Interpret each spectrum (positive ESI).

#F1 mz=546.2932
Intense [above 30% of base peak] at m/z 86.060 [C4H8NO+]	86.096 [C5H12N+]	120.081 [C8H10N+]	171.077 [C7H11N2O3+]	233.129 [C13H17N2O2+]	261.124 [C14H17N2O3+]	284.161 [C13H22N3O4+]	318.145 [C16H20N3O4+]	403.235 [C21H31N4O4+ loss of C6H9NO3]	431.230 [C22H31N4O5+ loss of C5H9NO2].
Annotation: Ion C27H40N5O7+, likely [M+H]+ of C27H39N5O7; structure open. (p = 1.00). RT = 4.5 min

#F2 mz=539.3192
Intense [above 30% of base peak] at m/z 143.118 [C7H15N2O+]	229.155 [C11H21N2O3+].
Moderate [5-30%] at m/z 86.096 [C5H12N+]	127.087 [C6H11N2O+]	155.082 [C7H11N2O2+]	236.140 [C12H18N3O2+]	254.150 [C12H20N3O3+]	284.125 [C12H18N3O5+]	286.177 [C13H24N3O4+]	311.172 [C14H23N4O4+].
Annotation: Ion C25H43N6O7+, likely [M+H]+ of C25H42N6O7; structure open. (p = 0.98). RT = 4.4 min

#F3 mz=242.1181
Intense [above 30% of base peak] at m/z 130.065 [C9H8N+ loss of C6H8O2]	167.073 [C12H9N+•]	168.081 [C12H10N+ loss of C3H6O2]	172.112 [C12H14N+ loss of C3H2O2]	182.097 [C13H12N+ loss of C2H4O2]	196.112 [C14H14N+ loss of CH2O2]	200.107 [C13H14NO+ loss of C2H2O]	242.118 [precursor].
Moderate [5-30%] at m/z 154.065 [C11H8N+ loss of C4H8O2]	181.089 [C13H11N+•].
Annotation: Ion formula C15H16NO2+; adduct and structure open. (p = 0.98). RT = 4.5 min

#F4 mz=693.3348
Intense [above 30% of base peak] at m/z 84.081 [C5H10N+]	220.097	465.233	489.234 [C30H31F2N2O2+]	601.249 [C35H36FNO7+•].
Moderate [5-30%] at m/z 150.091 [C9H12NO+]	185.129 [C9H17N2O2+]	401.135	567.245 [C32H35F2NO6+•]	675.323 [C39H45F2N2O6+ loss of H2O].
Annotation: Formula C39H46F2N2O7 ([M+H]+), rings plus double bonds: 17. No structure assigned. RT = 4.5 min

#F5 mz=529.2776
Intense [above 30% of base peak] at m/z 86.096 [C5H12N+]	127.087 [C6H11N2O+]	159.092 [C10H11N2+]	245.092 [C13H13N2O3+]	256.145 [C15H18N3O+]	262.119 [C13H16N3O3+]	284.140 [C16H18N3O2+]	359.171 [C18H23N4O4+ loss of C8H14N2O2].
Moderate [5-30%] at m/z 125.071 [C6H9N2O+]	155.081 [C7H11N2O2+].
Annotation: Ion C26H37N6O6+, likely [M+H]+ of C26H36N6O6; structure open. (p = 0.93). RT = 4.4 min.
Chance of each structure for C26H36N6O6 [M+H]+: CCC(C)C(NC(=O)CN)C(=O)N1CCCC1C(=O)NC(Cc1c[nH]c2ccccc12)C(=O)NCC(=O)O (in silico) 0.07; CC(C)CC(NC(=O)CN)C(=O)N1CCCC1C(=O)NC(Cc1c[nH]c2ccccc12)C(=O)NCC(=O)O (in silico) 0.07; other 0.86

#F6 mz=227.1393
Intense [above 30% of base peak] at m/z 68.050 [C4H6N+ loss of C7H13NO3]	86.060 [C4H8NO+ loss of C7H11NO2]	86.096 [C5H12N+ loss of C6H7NO3].
Moderate [5-30%] at m/z 70.065 [C4H8N+ loss of C7H11NO3]	72.044 [C3H6NO+ loss of C8H13NO2]	114.055 [C5H8NO2+ loss of C6H11NO]	114.091 [C6H12NO+ loss of C5H7NO2]	153.091	153.139 [C9H17N2+ loss of C2H2O3]	227.139 [precursor].
Annotation: Tentative: cyclo(L-Leu-L-4-Hyp) (C11H18N2O3, [M+H]+), CC(C)CC1NC(=O)C2CC(O)CN2C1=O, or a close isomer. RT = 4.4 min

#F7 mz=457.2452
Intense [above 30% of base peak] at m/z 72.081 [C4H10N+]	84.081 [C5H10N+].
Moderate [5-30%] at m/z 70.065 [C4H8N+]	86.096 [C5H12N+]	89.107 [C4H13N2+]	105.033 [C7H5O+]	139.123 [C8H15N2+]	220.097 [C12H14NO3+]	369.145 [C20H21N2O5+ loss of C4H12N2]	457.244 [precursor].
Annotation: Ion C24H33N4O5+, likely [M+H]+ of C24H32N4O5; structure open. (p = 0.94). RT = 4.5 min

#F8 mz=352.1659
Intense [above 30% of base peak] at m/z 120.081 [C8H10N+ phenylalanine immonium]	188.071 [C11H10NO2+ from *C(Cc1c[nH]c2ccccc12)C(=O)O].
Moderate [5-30%] at m/z 146.060 [C9H8NO+]	205.097 [C11H13N2O2+ from *NC(Cc1c[nH]c2ccccc12)C(=O)O].
Annotation: C20H21N3O3, seen as [M+H]+. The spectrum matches H-phe-trp-oh, c1[nH]c2ccccc2c1CC(NC(=O)C(N)Cc1ccccc1)C(=O)O (MSI level 2). Stereochemistry is not determined. RT = 4.4 min

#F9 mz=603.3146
Intense [above 30% of base peak] at m/z 86.096 [C5H12N+]	263.139 [C14H19N2O3+]	325.151 [C14H21N4O5+]	433.209 [C21H29N4O6+ loss of C8H14N2O2].
Moderate [5-30%] at m/z 120.081 [C8H10N+]	127.087 [C6H11N2O+]	132.066 [C5H10NO3+]	171.077 [C7H11N2O3+]	268.130 [C12H18N3O4+]	320.161 [C16H22N3O4+].
Annotation: Ion C29H43N6O8+, likely [M+H]+ of C29H42N6O8; structure open. (p = 0.96). RT = 4.4 min

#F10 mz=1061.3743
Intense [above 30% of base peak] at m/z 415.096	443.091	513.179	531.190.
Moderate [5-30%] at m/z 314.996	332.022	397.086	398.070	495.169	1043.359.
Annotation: Not annotated. RT = 4.4 min

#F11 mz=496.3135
Intense [above 30% of base peak] at m/z 70.065 [C4H8N+]	127.086 [C6H11N2O+]	155.081 [C7H11N2O2+]	225.160 [C12H21N2O2+]	229.155 [C11H21N2O3+]	268.166 [C13H22N3O3+].
Moderate [5-30%] at m/z 86.096 [C5H12N+]	169.133 [C9H17N2O+]	197.165 [C11H21N2O+]	272.161 [C12H22N3O4+].
Annotation: Ion C24H42N5O6+, likely [M+H]+ of C24H41N5O6; structure open. (p = 0.97). RT = 4.5 min

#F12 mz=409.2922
Intense [above 30% of base peak] at m/z 86.096 [C5H12N+]	99.092 [C5H11N2+].
Moderate [5-30%] at m/z 82.065 [C5H8N+]	98.084	128.107 [C7H14NO+]	141.114 [C6H13N4+]	195.149 [C11H19N2O+]	212.176 [C11H22N3O+ loss of C9H15N3O2]	367.271 [C19H35N4O3+ loss of CH2N2]	409.293 [precursor].
Annotation: Level 3: related to the [M+H]+ ion of leupeptin, CC(=O)NC(CC(C)C)C(=O)NC(CC(C)C)C(=O)NC(C=O)CCCN=C(N)N, with -H2O (-18.0106 Da). Ion formula C20H37N6O3+. Suggests water lost: an anhydro form, or an in-source dehydration ion of the same compound. RT = 4.5 min

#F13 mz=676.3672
Intense [above 30% of base peak] at m/z 171.077 [C7H11N2O3+]	242.114 [C10H16N3O4+]	313.187 [C14H25N4O4+]	341.182	472.276 [C21H38N5O7+].
Moderate [5-30%] at m/z 86.060 [C4H8NO+]	143.118 [C7H15N2O+]	418.209	446.204 [C21H28N5O6+]	545.271 [C26H37N6O7+ loss of C6H13NO2].
Annotation: Ion C32H50N7O9+, likely [M+H]+ of C32H49N7O9; structure open. (p = 0.99). RT = 4.5 min

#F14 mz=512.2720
Intense [above 30% of base peak] at m/z 86.096 [C5H12N+]	132.066 [C5H10NO3+].
Moderate [5-30%] at m/z 86.060 [C4H8NO+]	211.108 [C10H15N2O3+]	268.130 [C12H18N3O4+]	353.219 [C17H29N4O4+ loss of C6H9NO4]	381.214 [C18H29N4O5+ loss of C5H9NO3].
Annotation: Ion C23H38N5O8+, likely [M+H]+ of C23H37N5O8; structure open. Class: Polypeptides. (p = 0.97). RT = 4.3 min

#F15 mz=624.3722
Intense [above 30% of base peak] at m/z 86.096 [C5H12N+]	127.087 [C6H11N2O+]	155.082 [C7H11N2O2+]	183.150 [C10H19N2O+]	226.119 [C10H16N3O3+]	229.155 [C11H21N2O3+]	286.177	311.208 [C15H27N4O3+]	368.230	396.225.
Annotation: Ion C29H50N7O8+, likely [M+H]+ of C29H49N7O8; structure open. (p = 0.98). RT = 4.5 min

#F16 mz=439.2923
Intense [above 30% of base peak] at m/z 70.065 [C4H8N+]	181.134 [C10H17N2O+]	183.149 [C10H19N2O+]	197.165 [C11H21N2O+]	215.139 [C10H19N2O3+]	326.208 [C16H28N3O4+ loss of C6H11NO].
Moderate [5-30%] at m/z 140.143 [C9H18N+]	211.144 [C11H19N2O2+]	225.160 [C12H21N2O2+]	229.155 [C11H21N2O3+].
Annotation: Ion C22H39N4O5+, likely [M+H]+ of C22H38N4O5; structure open. (p = 0.94). RT = 4.4 min

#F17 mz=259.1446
Intense [above 30% of base peak] at m/z 130.065 [C9H8N+ loss of C6H11NO2]	156.081 [C11H10N+ loss of C4H9NO2]	172.112 [C12H14N+ loss of C3H5NO2]	186.128 [C13H16N+ loss of C2H3NO2]	200.107 [C13H14NO+ loss of C2H5NO]	242.118 [C15H16NO2+ loss of NH3].
Moderate [5-30%] at m/z 144.081 [C10H10N+ loss of C5H9NO2]	168.081 [C12H10N+ loss of C3H9NO2]	185.120 [C13H15N+•]	196.112 [C14H14N+ loss of CH5NO2].
Annotation: Ion formula C15H19N2O2+; adduct and structure open. (p = 1.00). RT = 4.5 min

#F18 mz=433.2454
Intense [above 30% of base peak] at m/z 70.065 [C4H8N+]	127.087 [C6H11N2O+]	263.139 [C14H19N2O3+ loss of C8H14N2O2].
Moderate [5-30%] at m/z 86.096 [C5H12N+]	155.082 [C7H11N2O2+]	320.161 [C16H22N3O4+ loss of C6H11NO].
Faint [below 5%] at m/z 120.081 [C8H10N+].
Annotation: Ion C22H33N4O5+, likely [M+H]+ of C22H32N4O5; structure open. Class: Polypeptides. (p = 0.99). RT = 4.4 min

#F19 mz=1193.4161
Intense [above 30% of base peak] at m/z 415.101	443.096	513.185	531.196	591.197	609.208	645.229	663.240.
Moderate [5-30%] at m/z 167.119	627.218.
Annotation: No annotation. RT = 4.4 min

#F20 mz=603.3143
Intense [above 30% of base peak] at m/z 127.086 [C6H11N2O+]	132.065 [C5H10NO3+]	155.081 [C7H11N2O2+]	268.166 [C13H22N3O3+]	399.224 [C18H31N4O6+]	444.260	472.254 [C24H34N5O5+ loss of C5H9NO3].
Moderate [5-30%] at m/z 86.096 [C5H12N+]	120.081 [C8H10N+]	172.108 [C7H14N3O2+].
Annotation: Ion C29H43N6O8+, likely [M+H]+ of C29H42N6O8; structure open. (p = 0.93). RT = 4.5 min

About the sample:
Organism: Burkholderia
Mass spectrometer: Orbitrap ID-X
Preparation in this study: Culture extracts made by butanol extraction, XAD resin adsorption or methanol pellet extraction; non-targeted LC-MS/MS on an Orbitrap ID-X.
Study design: Lasso peptide biosynthetic gene clusters were expressed in heterologous hosts (Burkholderia, Escherichia coli, Streptomyces coelicolor). Cultures were grown in different media and extracted with several methods, with empty-vector strains as controls.
Medium: 2S4G
Extract: butanol
Method: Orbitrap ID-X LC-MS/MS
Study: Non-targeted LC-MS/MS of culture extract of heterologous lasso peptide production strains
